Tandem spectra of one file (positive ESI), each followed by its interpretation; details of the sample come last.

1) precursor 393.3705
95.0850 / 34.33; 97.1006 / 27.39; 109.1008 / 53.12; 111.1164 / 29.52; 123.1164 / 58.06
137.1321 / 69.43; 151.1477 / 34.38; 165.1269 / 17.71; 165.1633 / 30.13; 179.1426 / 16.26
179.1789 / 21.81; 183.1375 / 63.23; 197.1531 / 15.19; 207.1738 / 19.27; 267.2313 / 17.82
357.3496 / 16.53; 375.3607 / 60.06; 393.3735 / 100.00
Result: Best ion formula, uncertain: C26H49O2+. Elutes at 2759 s.

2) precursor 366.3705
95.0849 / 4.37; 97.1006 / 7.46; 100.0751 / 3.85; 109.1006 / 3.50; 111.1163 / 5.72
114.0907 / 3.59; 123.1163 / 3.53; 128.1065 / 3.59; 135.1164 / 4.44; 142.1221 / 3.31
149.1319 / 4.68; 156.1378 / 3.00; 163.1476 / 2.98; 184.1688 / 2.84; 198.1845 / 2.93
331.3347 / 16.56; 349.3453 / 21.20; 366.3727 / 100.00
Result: Likely formula C24H47NO ([M+H]+, ion C24H48NO+). Class: Fatty Acyls. Elutes at 2763 s.

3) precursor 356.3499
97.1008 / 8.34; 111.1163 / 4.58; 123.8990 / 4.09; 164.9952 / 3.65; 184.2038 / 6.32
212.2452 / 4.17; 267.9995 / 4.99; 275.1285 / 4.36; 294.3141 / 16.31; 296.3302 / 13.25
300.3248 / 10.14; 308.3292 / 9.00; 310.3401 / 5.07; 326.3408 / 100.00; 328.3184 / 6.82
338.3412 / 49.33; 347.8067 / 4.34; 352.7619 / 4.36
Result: Likely formula C22H45NO2 ([M+H]+, ion C22H46NO2+). Elutes at 2778 s.
Ranked candidates for C22H45NO2 [M+H]+: n-oleyldiethanolamine, CCCCCCCCC=CCCCCCCCCN(CCO)CCO: 0.12; none of these: 0.88

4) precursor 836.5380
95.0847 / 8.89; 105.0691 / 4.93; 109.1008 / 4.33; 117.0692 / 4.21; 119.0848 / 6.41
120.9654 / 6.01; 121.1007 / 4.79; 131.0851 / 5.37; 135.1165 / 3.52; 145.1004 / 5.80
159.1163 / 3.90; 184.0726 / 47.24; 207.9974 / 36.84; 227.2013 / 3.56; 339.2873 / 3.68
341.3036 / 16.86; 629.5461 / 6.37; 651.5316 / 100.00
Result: Lipid: PS 40:6 (C46H78NO10P, [M+H]+). Sum composition; the individual chains are not resolved. Elutes at 2806 s.

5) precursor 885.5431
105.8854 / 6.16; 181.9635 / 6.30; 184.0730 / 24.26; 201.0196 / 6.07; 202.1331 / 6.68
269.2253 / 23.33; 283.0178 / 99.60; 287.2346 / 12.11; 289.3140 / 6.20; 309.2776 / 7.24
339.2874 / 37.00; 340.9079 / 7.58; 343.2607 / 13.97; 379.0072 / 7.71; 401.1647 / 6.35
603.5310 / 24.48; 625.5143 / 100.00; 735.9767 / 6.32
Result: Likely formula C47H81O13P ([M+H]+, ion C47H82O13P+). Elutes at 2855 s.

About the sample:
Organism: Homo sapiens
Acquired on: LTQ Orbitrap Velos
Time: 0 h
Treatment: mock infection
Extract: MPLEx chloroform phase (lipids)
Material: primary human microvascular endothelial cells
Method: lipidomics, positive mode, HSS T3 column, LTQ Orbitrap Velos
Title: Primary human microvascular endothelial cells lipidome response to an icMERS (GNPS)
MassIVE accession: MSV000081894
